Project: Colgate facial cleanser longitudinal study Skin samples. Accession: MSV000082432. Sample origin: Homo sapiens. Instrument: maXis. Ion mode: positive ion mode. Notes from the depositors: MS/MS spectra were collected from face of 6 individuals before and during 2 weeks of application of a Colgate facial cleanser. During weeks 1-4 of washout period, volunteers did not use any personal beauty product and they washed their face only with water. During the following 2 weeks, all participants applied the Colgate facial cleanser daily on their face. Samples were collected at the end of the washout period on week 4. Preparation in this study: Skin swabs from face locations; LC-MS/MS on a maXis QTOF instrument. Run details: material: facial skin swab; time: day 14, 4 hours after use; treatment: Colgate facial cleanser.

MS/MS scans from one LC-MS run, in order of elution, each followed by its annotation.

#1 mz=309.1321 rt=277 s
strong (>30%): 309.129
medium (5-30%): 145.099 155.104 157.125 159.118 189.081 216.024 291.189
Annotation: Not annotated.

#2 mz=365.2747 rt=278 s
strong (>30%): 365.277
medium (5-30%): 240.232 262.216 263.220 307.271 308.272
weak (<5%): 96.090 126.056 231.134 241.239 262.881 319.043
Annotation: Lauramidopropyl betaine, CCCCCCCCCCCC(=O)NCCC[N+](C)(C)CC(=O)[O-] or a close isomer (C19H38N2O3, [M+Na]+).
Annotated peaks: 365.277: C19H38N2NaO3+ (precursor); 307.271: C17H36N2NaO+ (loss of C2H2O2); 262.216: C17H28NO+; 240.232: C15H30NO+
Chance of each structure for C19H38N2O3 [M+Na]+: 0.96 Lauramidopropyl betaine, CCCCCCCCCCCC(=O)NCCC[N+](C)(C)CC(=O)[O-]; 0.04 none of these

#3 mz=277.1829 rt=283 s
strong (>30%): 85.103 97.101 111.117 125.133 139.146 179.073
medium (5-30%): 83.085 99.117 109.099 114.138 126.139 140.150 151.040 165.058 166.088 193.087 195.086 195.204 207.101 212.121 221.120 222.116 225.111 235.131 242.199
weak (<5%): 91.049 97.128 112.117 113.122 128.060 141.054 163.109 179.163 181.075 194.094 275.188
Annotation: Ion formula C14H29O3S+; adduct and structure open.
Annotated peaks: 221.120: C10H21O3S+ (loss of C4H8); 193.087: C8H17O3S+ (loss of C6H12); 179.073: C7H15O3S+ (loss of C7H14); 165.058: C6H13O3S+; 125.133: C9H17+; 111.117: C8H15+; 99.117: C7H15+; 97.101: C7H13+; 83.085: C6H11+

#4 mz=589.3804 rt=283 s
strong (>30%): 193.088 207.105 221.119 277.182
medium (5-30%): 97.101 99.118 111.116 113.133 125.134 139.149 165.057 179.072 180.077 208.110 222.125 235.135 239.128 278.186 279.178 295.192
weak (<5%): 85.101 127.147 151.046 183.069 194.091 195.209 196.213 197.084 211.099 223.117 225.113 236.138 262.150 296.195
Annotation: Ion formula C28H61O8S2+; adduct and structure open.
Annotated peaks: 277.182: C14H29O3S+; 239.128: C13H19O4+; 235.135: C11H23O3S+; 221.119: C10H21O3S+; 207.105: C9H19O3S+; 193.088: C8H17O3S+; 179.072: C7H15O3S+; 165.057: C6H13O3S+; 139.149: C10H19+; 113.133: C8H17+; 111.116: C8H15+; 97.101: C7H13+; 85.101: C6H13+

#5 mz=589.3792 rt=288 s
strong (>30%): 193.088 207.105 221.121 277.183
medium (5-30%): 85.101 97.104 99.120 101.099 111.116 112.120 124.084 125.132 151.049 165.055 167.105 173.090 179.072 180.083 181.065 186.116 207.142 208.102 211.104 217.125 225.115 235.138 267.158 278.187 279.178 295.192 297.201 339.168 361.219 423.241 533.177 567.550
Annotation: Ion formula C28H61O8S2+; adduct and structure open.
Annotated peaks: 277.183: C14H29O3S+; 267.158: C15H23O4+; 225.115: C9H21O4S+; 221.121: C10H21O3S+; 217.125: C11H21O2S+; 207.142: C10H23O2S+; 207.105: C9H19O3S+; 193.088: C8H17O3S+; 167.105: C10H15O2+; 165.055: C9H9O3+; 125.132: C9H17+; 111.116: C8H15+; 85.101: C6H13+

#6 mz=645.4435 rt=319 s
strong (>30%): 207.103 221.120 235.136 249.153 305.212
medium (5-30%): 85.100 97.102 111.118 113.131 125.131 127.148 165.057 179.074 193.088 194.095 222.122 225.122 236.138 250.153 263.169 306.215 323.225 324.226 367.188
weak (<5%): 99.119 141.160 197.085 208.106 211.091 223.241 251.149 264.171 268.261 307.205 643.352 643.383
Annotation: Ion formula C32H69O8S2+; adduct and structure open.
Annotated peaks: 323.225: C16H35O4S+; 263.169: C13H27O3S+; 249.153: C12H25O3S+; 235.136: C11H23O3S+; 223.241: C16H31+; 221.120: C10H21O3S+; 193.088: C8H17O3S+; 179.074: C7H15O3S+; 165.057: C6H13O3S+; 127.148: C9H19+; 125.131: C9H17+; 113.131: C8H17+; 111.118: C8H15+; 97.102: C7H13+; 85.100: C6H13+

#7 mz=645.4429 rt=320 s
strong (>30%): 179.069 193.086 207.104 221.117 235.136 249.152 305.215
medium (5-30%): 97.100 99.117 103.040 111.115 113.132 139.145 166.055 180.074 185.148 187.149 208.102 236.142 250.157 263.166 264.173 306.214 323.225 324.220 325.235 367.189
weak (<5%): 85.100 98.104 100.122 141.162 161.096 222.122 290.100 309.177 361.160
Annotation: Ion formula C32H69O8S2+; adduct and structure open.
Annotated peaks: 325.235: C19H33O4+; 323.225: C16H35O4S+; 305.215: C16H33O3S+; 263.166: C13H27O3S+; 249.152: C12H25O3S+; 235.136: C11H23O3S+; 221.117: C13H17O3+; 207.104: C9H19O3S+; 193.086: C11H13O3+; 187.149: C14H19+; 179.069: C10H11O3+; 161.096: C11H13O+; 113.132: C8H17+; 103.040: C4H7O3+; 99.117: C7H15+; 85.100: C6H13+

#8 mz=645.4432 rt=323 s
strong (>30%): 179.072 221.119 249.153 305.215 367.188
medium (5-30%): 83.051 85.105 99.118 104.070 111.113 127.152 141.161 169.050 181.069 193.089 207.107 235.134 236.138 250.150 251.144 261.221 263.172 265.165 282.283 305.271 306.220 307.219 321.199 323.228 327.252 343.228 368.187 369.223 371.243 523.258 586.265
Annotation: Ion formula C32H69O8S2+; adduct and structure open.
Annotated peaks: 327.252: C19H35O4+; 305.271: C17H37O4+; 305.215: C16H33O3S+; 261.221: C18H29O+; 249.153: C12H25O3S+; 193.089: C8H17O3S+; 179.072: C7H15O3S+; 169.050: C8H9O4+; 99.118: C7H15+

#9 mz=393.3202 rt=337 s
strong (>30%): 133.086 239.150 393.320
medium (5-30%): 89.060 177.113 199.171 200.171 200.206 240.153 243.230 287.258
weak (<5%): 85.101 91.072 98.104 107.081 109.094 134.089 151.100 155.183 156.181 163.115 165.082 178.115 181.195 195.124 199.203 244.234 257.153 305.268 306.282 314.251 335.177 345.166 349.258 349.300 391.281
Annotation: Ion C21H45O6+, likely [M+H]+ of C21H44O6; structure open. Class: Organooxygen compounds.
Annotated peaks: 393.320: C21H45O6+ (precursor); 349.258: C18H37O6+ (loss of C3H8); 305.268: C17H37O4+ (loss of C4H8O2); 287.258: C17H35O3+; 243.230: C15H31O2+; 239.150: C10H23O6+; 195.124: C8H19O5+; 181.195: C13H25+; 85.101: C6H13+
Chance of each structure for C21H44O6 [M+H]+: 0.36 2-[2-[2-[2-(2-undecoxyethoxy)ethoxy]ethoxy]ethoxy]ethanol, CCCCCCCCCCCOCCOCCOCCOCCOCCO; 0.03 CCCCCCCC(C)CCOCCOCCOCCOCCOCCO; 0.61 none of these

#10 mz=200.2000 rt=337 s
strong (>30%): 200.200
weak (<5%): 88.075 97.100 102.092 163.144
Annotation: Ion C12H26NO+, likely [M+H]+ of C12H25NO; structure open.
Annotated peaks: 200.200: C12H26NO+ (precursor); 102.092: C5H12NO+ (loss of C7H14); 97.100: C7H13+; 88.075: C4H10NO+
Chance of each structure for C12H25NO [M+H]+: 0.41 Dodecanamide, CCCCCCCCCCCC(N)=O; 0.59 none of these

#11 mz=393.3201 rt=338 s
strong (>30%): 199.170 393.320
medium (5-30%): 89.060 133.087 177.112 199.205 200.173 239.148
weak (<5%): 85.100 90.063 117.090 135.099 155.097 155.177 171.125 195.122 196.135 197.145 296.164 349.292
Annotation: Ion C21H45O6+, likely [M+H]+ of C21H44O6; structure open. Class: Organooxygen compounds.
Annotated peaks: 393.320: C21H45O6+ (precursor); 239.148: C10H23O6+; 199.205: C13H27O+; 199.170: C12H23O2+; 117.090: C6H13O2+
Chance of each structure for C21H44O6 [M+H]+: 0.35 2-[2-[2-[2-(2-undecoxyethoxy)ethoxy]ethoxy]ethoxy]ethanol, CCCCCCCCCCCOCCOCCOCCOCCOCCO; 0.03 CCCCCCC(C)CCCOCCOCCOCCOCCOCCO; 0.03 CCCCCCCC(C)CCOCCOCCOCCOCCOCCO; 0.59 none of these

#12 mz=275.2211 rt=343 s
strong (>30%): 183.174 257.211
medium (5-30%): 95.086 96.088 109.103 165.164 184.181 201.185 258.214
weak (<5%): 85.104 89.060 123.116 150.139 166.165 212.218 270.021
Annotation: [M+H]+ of MG 12:0, C15H30O4.
Annotated peaks: 257.211: C15H29O3+ (loss of H2O); 201.185: C12H25O2+ (loss of C3H6O2); 183.174: C12H23O+ (loss of C3H8O3); 165.164: C12H21+; 123.116: C9H15+; 95.086: C7H11+

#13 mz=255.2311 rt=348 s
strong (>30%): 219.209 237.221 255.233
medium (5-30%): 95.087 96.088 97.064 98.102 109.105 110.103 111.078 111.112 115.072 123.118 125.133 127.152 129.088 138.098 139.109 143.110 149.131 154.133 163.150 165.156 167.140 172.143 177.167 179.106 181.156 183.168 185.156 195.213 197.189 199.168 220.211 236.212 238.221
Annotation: Ion formula C16H31O2+; adduct and structure open.
Annotated peaks: 255.233: C16H31O2+ (precursor); 237.221: C16H29O+ (loss of H2O); 219.209: C16H27+ (loss of 2 H2O); 199.168: C12H23O2+ (loss of C4H8); 197.189: C13H25O+ (loss of C3H6O); 125.133: C9H17+; 97.064: C6H9O+; 95.087: C7H11+

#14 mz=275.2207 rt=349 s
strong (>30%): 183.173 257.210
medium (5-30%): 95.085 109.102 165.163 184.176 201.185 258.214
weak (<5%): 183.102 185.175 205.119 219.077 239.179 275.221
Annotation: [M+H]+ of MG 12:0, C15H30O4.
Annotated peaks: 275.221: C15H31O4+ (precursor); 257.210: C15H29O3+ (loss of H2O); 201.185: C12H25O2+ (loss of C3H6O2); 183.173: C12H23O+ (loss of C3H8O3); 165.163: C12H21+; 109.102: C8H13+; 95.085: C7H11+

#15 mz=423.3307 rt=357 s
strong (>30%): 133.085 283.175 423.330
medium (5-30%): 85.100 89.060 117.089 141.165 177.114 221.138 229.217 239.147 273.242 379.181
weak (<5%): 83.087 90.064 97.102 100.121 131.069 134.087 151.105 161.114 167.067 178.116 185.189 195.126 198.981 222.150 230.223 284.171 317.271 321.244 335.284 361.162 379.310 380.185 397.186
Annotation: Ion C22H47O7+, likely [M+H]+ of C22H46O7; structure open. Class: Organooxygen compounds.
Annotated peaks: 423.330: C22H47O7+ (precursor); 321.244: C20H33O3+; 283.175: C12H27O7+; 273.242: C16H33O3+; 239.147: C10H23O6+; 229.217: C14H29O2+; 221.138: C10H21O5+; 185.189: C12H25O+; 133.085: C6H13O3+; 117.089: C6H13O2+; 89.060: C4H9O2+; 85.100: C6H13+
Chance of each structure for C22H46O7 [M+H]+: 0.47 CCCCCCCCCCOCCOCCOCCOCCOCCOCCO; 0.04 CC(C)CCCCCCCOCCOCCOCCOCCOCCOCCO; 0.04 CCCCCC(CCC)COCCOCCOCCOCCOCCOCCO; 0.45 none of these

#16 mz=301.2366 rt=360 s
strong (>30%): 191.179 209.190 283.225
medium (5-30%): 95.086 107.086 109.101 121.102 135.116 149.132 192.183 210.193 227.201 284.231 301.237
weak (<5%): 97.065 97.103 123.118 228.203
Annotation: Ion formula C17H33O4+; adduct and structure open. Class: Glycerolipids.
Annotated peaks: 301.237: C17H33O4+ (precursor); 283.225: C17H31O3+ (loss of H2O); 227.201: C14H27O2+ (loss of C3H6O2); 209.190: C14H25O+ (loss of C3H8O3); 191.179: C14H23+; 149.132: C11H17+; 135.116: C10H15+; 121.102: C9H13+; 109.101: C8H13+; 107.086: C8H11+; 95.086: C7H11+

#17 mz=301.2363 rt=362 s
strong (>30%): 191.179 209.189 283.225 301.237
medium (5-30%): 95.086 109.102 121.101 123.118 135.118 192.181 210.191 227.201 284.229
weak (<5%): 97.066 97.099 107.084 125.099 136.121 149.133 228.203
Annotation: Ion formula C17H33O4+; adduct and structure open. Class: Glycerolipids.
Annotated peaks: 301.237: C17H33O4+ (precursor); 283.225: C17H31O3+ (loss of H2O); 227.201: C14H27O2+ (loss of C3H6O2); 209.189: C14H25O+ (loss of C3H8O3); 191.179: C14H23+; 121.101: C9H13+; 109.102: C8H13+; 95.086: C7H11+

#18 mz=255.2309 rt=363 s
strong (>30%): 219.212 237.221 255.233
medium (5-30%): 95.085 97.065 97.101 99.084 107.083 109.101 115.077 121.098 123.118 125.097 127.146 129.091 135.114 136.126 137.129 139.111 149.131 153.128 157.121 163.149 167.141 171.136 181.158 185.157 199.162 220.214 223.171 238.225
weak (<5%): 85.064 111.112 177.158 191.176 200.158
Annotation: Ion formula C16H31O2+; adduct and structure open.
Annotated peaks: 255.233: C16H31O2+ (precursor); 237.221: C16H29O+ (loss of H2O); 219.212: C16H27+ (loss of 2 H2O); 181.158: C12H21O+ (loss of C4H10O); 167.141: C11H19O+ (loss of C5H12O); 153.128: C10H17O+; 139.111: C9H15O+; 129.091: C7H13O2+; 125.097: C8H13O+; 109.101: C8H13+; 97.101: C7H13+; 97.065: C6H9O+; 95.085: C7H11+; 85.064: C5H9O+
